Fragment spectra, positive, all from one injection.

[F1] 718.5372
strong (>30%): 282.2767 339.2893 [C21H39O3+] 603.5308 718.5472
medium (5-30%): 184.0719 [C5H15NO4P+] 577.5142 701.5110 [C39H74O8P+ (NH3 lost)]
weak (<5%): 247.2359 310.3013 577.5441 700.5280 [C39H75NO7P+ (H2O lost)] 701.5407
What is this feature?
Composition C39H77NO8P+; not identified further. Likely class: Glycerophospholipids. Estimated probability 0.97. tR 536 s.

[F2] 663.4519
strong (>30%): 495.2656 [C30H40O4P+ (C12H24 lost)] 607.3925 [C38H56O4P+ (C4H8 lost)] 663.4558 [C42H64O4P+ (precursor)]
medium (5-30%): 439.2032 [C26H32O4P+] 551.3301 [C34H48O4P+ (C8H16 lost)]
weak (<5%): 383.1388 [C22H24O4P+] 439.2270 646.5540
Which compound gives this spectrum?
[M+H]+, C42H63O4P, CC(C)(C)c1ccc(OP(=O)(Oc2ccc(C(C)(C)C)cc2C(C)(C)C)Oc2ccc(C(C)(C)C)cc2C(C)(C)C)c(C(C)(C)C)c1, Tris(2,4-di-tert-butylphenyl)phosphate [level 2]. Compound class: Organic acids and derivatives > Organic phosphoric acids and derivatives. tR 537 s.

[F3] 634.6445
strong (>30%): 634.6500 [C42H84NO2+ (precursor)]
medium (5-30%): 266.2846 [C18H36N+] 368.3908 616.6374 [C42H82NO+ (H2O lost)]
weak (<5%): 268.3011 284.2961 632.6270
Annotation?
Composition C42H84NO2+; not identified further. Estimated probability 1.00. tR 540 s.
Candidates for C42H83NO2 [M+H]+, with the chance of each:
  N-[(E,2S,3R)-3-hydroxyoctadec-4-en-2-yl]tetracosanamide, CCCCCCCCCCCCCC=CC(O)C(C)NC(=O)CCCCCCCCCCCCCCCCCCCCCCC: 30%
  none of these: 70%

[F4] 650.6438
strong (>30%): 264.2690 [C18H34N+] 632.6308 [C42H82NO2+ (H2O lost)] 650.6404 [C42H84NO3+ (precursor)]
medium (5-30%): 282.2806 614.6271
weak (<5%): 252.2673 602.6158
Identity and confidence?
Lipid: Cer 18:1;O2/24:0 (C42H83NO3, [M+H]+). tR 540 s.

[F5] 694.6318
strong (>30%): 395.3520 [C25H47O3+] 579.5352 [C37H71O4+ (C6H13NO lost)] 659.5950 [C43H79O4+ (H2O + NH3 lost)] 694.6335 [C43H84NO5+ (precursor)]
medium (5-30%): 311.2582 [C19H35O3+] 337.2727 [C21H37O3+] 339.2874 [C21H39O3+] 393.3424 397.3634 677.6045 [C43H81O5+ (NH3 lost)]
weak (<5%): 423.3737 423.3965 676.6768
What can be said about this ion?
Level 3: DG 40:2 | C43H80O5 | [M+NH4]+. tR 541 s.

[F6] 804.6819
strong (>30%): 804.6800 [C46H95NO7P+ (precursor)]
medium (5-30%): 184.0724 [C5H15NO4P+] 689.6387 [C45H85O4+ (CH10NO3P lost)]
weak (<5%): 414.2615 573.4998 [C34H70O4P+] 601.5156 605.5221 605.5616 [C36H78O4P+ (C10H17NO3 lost)] 619.5717 661.5967 661.6312 663.5476 663.6111 663.6325 663.6666 [C44H87O3+ (C2H8NO4P lost)] 746.5956
What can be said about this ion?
ether phosphatidylcholine; PC O-38:0; C46H94NO7P; [M+H]+. tR 541 s.

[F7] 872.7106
strong (>30%): 872.7084 [C50H99NO8P+ (precursor)]
medium (5-30%): 184.0728 [C5H15NO4P+] 869.9273
weak (<5%): 86.0977 125.0001 [C2H6O4P+] 184.8568 184.9619 185.1683 504.3454 608.4647 [C32H67NO7P+] 689.6436
What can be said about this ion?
[M+H]+ of PC 42:1, C50H98NO8P (rule-based lipid annotation). Sum composition; the individual chains are not resolved. tR 543 s.

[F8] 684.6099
strong (>30%): 411.3461 [C25H47O4+] 551.5029 [C35H67O4+ (C6H15NO2 lost)] 684.6108 [C41H82NO6+ (precursor)]
weak (<5%): 439.3810 467.4124 523.4685 [C33H63O4+ (C8H19NO2 lost)]
What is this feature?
Level 3: TG 38:0 | C41H78O6 | [M+NH4]+. tR 550 s.

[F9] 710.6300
strong (>30%): 437.3612 [C27H49O4+] 577.5166 [C37H69O4+ (C6H15NO2 lost)] 710.6296 [C43H84NO6+ (precursor)]
medium (5-30%): 409.3303 [C25H45O4+] 411.3471 [C25H47O4+] 605.5515
weak (<5%): 265.2528 383.3192
Identity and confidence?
Composition C43H84NO6+; not identified further. Likely class: Glycerolipids. Estimated probability 1.00. tR 556 s.

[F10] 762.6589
strong (>30%): 762.6542 [C47H88NO6+ (precursor)]
medium (5-30%): 184.0727 463.3764 [C29H51O4+] 465.3908 [C29H53O4+] 489.3922 [C31H53O4+] 491.4067 [C31H55O4+] 547.4741 575.4985 601.5189 [C39H69O4+ (C8H19NO2 lost)]
weak (<5%): 185.0760 263.2369 435.3431 467.4086 [C29H55O4+] 493.4255 [C31H57O4+] 517.4189 519.4388 [C33H59O4+] 521.4525 [C33H61O4+] 545.4577 [C35H61O4+] 549.4919 573.4848 [C37H65O4+ (C10H23NO2 lost)] 629.5507 [C41H73O4+ (C6H15NO2 lost)] 745.6355 [C47H85O6+ (NH3 lost)]
Annotation?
Level 3: TG 44:3 | C47H84O6 | [M+NH4]+. Sum composition; the individual chains are not resolved. tR 561 s.

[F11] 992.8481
strong (>30%): 974.8394 [C60H112NO8+ (H2O lost)] 992.8508 [C60H114NO9+ (precursor)]
medium (5-30%): 264.2684 [C18H34N+] 548.5412 [C36H70NO2+]
weak (<5%): 427.3050 [C24H43O6+] 530.5281 566.5477 574.5553
Which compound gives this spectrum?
C60H114NO9+; most likely C60H113NO9 as [M+H]+. No structure assigned. Likely class: Sphingolipids. Estimated probability 0.98. tR 565 s.
Candidates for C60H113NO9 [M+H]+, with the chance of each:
  CCCCCCCCC=CCCCCCCCC(=O)OCC1OC(OCC(NC(=O)CCCCCCCCCCCCCCCCC)C(O)C=CCCCCCCCCCCCCC)C(O)C(O)C1O (in silico): 9%
  CCCCCCC=CCCCCCCCCCC(=O)OC1C(OCC(NC(=O)CCCCCCCCCCCCCCCCC)C(O)C=CCCCCCCCCCCCCC)OC(CO)C(O)C1O (in silico): 6%
  none of these: 85%

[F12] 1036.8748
strong (>30%): 1018.8652 [C62H116NO9+ (H2O lost)] 1036.8723 [C62H118NO10+ (precursor)]
medium (5-30%): 574.5559 [C38H72NO2+] 592.5657 [C38H74NO3+]
weak (<5%): 264.2682
Which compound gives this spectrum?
C62H118NO10+; most likely C62H117NO10 as [M+H]+. No structure assigned. Likely class: Sphingolipids. Estimated probability 0.98. tR 572 s.
Candidates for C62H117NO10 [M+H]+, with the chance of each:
  CCCCCCC=CCCCCCCCCCC(=O)OC1C(OCC(NC(=O)C(O)CCCCCCCCCCCCCCCCCC)C(O)C=CCCCCCCCCCCCCC)OC(CO)C(O)C1O: 30%
  CCCCCCC=CCCCCCCCCCC(=O)OC1C(OCC(NC(=O)C(O)CCCCCCCCCCCCCCCCCCCC)C(O)C=CCCCCCCCCCCC)OC(CO)C(O)C1O: 5%
  none of these: 65%

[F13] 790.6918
strong (>30%): 493.4241 [C31H57O4+] 519.4400 [C33H59O4+] 547.4713 [C35H63O4+] 790.6901 [C49H92NO6+ (precursor)]
medium (5-30%): 491.4084 [C31H55O4+] 517.4242 [C33H57O4+] 545.4558 [C35H61O4+] 549.4872 [C35H65O4+] 573.4880 [C37H65O4+] 575.5019 [C37H67O4+] 601.5189 [C39H69O4+ (C10H23NO2 lost)] 603.5312 [C39H71O4+ (C10H21NO2 lost)] 605.5496 [C39H73O4+ (C10H19NO2 lost)] 773.6641 [C49H89O6+ (NH3 lost)]
weak (<5%): 495.4388 521.4555 [C33H61O4+]
Which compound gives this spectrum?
Lipid: TG 46:3 (C49H88O6, [M+NH4]+). tR 579 s.

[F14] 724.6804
strong (>30%): 339.2897 [C21H39O3+] 425.3990 [C27H53O3+] 689.6445 [C45H85O4+ (H2O + NH3 lost)] 724.6807 [C45H90NO5+ (precursor)]
medium (5-30%): 707.6552 [C45H87O5+ (NH3 lost)]
What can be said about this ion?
C45H90NO5+; most likely C45H86O5 as [M+NH4]+. No structure assigned. Likely class: Glycerolipids. Estimated probability 1.00. tR 581 s.

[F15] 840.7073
strong (>30%): 840.7038 [C53H94NO6+ (precursor)]
medium (5-30%): 573.4874 [C37H65O4+] 575.5049 823.6838 [C53H91O6+ (NH3 lost)]
weak (<5%): 493.4167 495.4353 519.4412 [C33H59O4+] 521.4582 541.4270 [C35H57O4+] 543.4420 [C35H59O4+] 545.4579 [C35H61O4+] 567.4457 [C33H61NO6+•] 569.4570 [C37H61O4+] 595.4722 [C39H63O4+] 599.4944 601.5215 655.5607 [C43H75O4+ (C10H19NO2 lost)] 660.6539 782.5990 805.6572 822.7225 838.0256
What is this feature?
Composition C53H94NO6+; not identified further. Likely class: Glycerolipids. Estimated probability 0.99. tR 582 s.

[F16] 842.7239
strong (>30%): 545.4556 [C35H61O4+] 547.4714 [C35H63O4+] 571.4709 [C37H63O4+] 842.7189 [C53H96NO6+ (precursor)]
medium (5-30%): 573.4861 [C37H65O4+] 599.5026 [C39H67O4+] 807.6840 [C53H91O5+ (H2O + NH3 lost)] 825.6958 [C53H93O6+ (NH3 lost)]
weak (<5%): 261.2209 [C18H29O+] 543.4399 [C35H59O4+] 597.4865 [C39H65O4+] 601.5146 [C39H69O4+]
What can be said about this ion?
Lipid: TG 50:5 (C53H92O6, [M+NH4]+). tR 584 s.

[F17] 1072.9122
strong (>30%): 1054.9000 [C66H120NO8+ (H2O lost)] 1072.9075 [C66H122NO9+ (precursor)]
medium (5-30%): 628.6001 [C42H78NO2+]
weak (<5%): 264.2681 [C18H34N+] 427.3056 610.5901 [C42H76NO+] 630.6147 [C42H80NO2+] 646.6088 [C42H80NO3+]
What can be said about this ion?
[M+H]+ of HexCer 60:5;O3, C66H121NO9. Estimated probability 0.92. tR 585 s.

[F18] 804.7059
strong (>30%): 804.7088 [C50H94NO6+ (precursor)]
medium (5-30%): 507.4415 [C32H59O4+] 531.4424 [C34H59O4+] 533.4562 [C34H61O4+] 547.4720 [C35H63O4+] 549.4882 [C35H65O4+] 561.4836 [C36H65O4+]
weak (<5%): 221.1875 311.2603 313.2734 [C19H37O3+] 413.2685 [C26H37O4+] 505.4261 [C32H57O4+] 519.4402 [C33H59O4+] 521.4550 [C33H61O4+] 545.4544 [C35H61O4+] 559.4732 [C36H63O4+] 573.4880 [C37H65O4+] 575.4999 [C37H67O4+] 587.5044 [C38H67O4+] 601.5165 [C39H69O4+] 689.6472 [C48H83NO+•] 787.6886
Which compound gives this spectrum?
triacylglycerol; TG 47:3; C50H90O6; [M+NH4]+. Sum composition; the individual chains are not resolved. tR 587 s.

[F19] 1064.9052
strong (>30%): 1046.8961 [C64H120NO9+ (H2O lost)] 1064.9058 [C64H122NO10+ (precursor)]
medium (5-30%): 602.5870 [C40H76NO2+] 620.5974 [C40H78NO3+] 638.6066 [C40H80NO4+]
weak (<5%): 264.2681
Identity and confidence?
C64H122NO10+; most likely C64H121NO10 as [M+H]+. No structure assigned. Likely class: Sphingolipids. Estimated probability 0.98. tR 587 s.
Candidates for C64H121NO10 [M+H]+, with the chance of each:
  CCCCCCC=CCCCCCCCCCC(=O)OC1C(OCC(NC(=O)C(O)CCCCCCCCCCCCCCCCCCCC)C(O)C=CCCCCCCCCCCCCC)OC(CO)C(O)C1O: 29%
  none of these: 71%

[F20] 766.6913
strong (>30%): 493.4240 [C31H57O4+] 495.4395 [C31H59O4+] 521.4554 [C33H61O4+] 549.4866 [C35H65O4+] 766.6893 [C47H92NO6+ (precursor)]
medium (5-30%): 467.4085 [C29H55O4+] 523.4711 [C33H63O4+] 577.5184 [C37H69O4+ (C10H23NO2 lost)]
weak (<5%): 551.5004 749.6604 [C47H89O6+ (NH3 lost)] 764.2453
Annotation?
Lipid: TG 44:1 (C47H88O6, [M+NH4]+). tR 590 s.

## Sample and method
Species: Mus musculus
Treatment: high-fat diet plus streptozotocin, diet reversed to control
Time: 24 weeks of age
Strain: C57BL/6
Material: sciatic nerve
Data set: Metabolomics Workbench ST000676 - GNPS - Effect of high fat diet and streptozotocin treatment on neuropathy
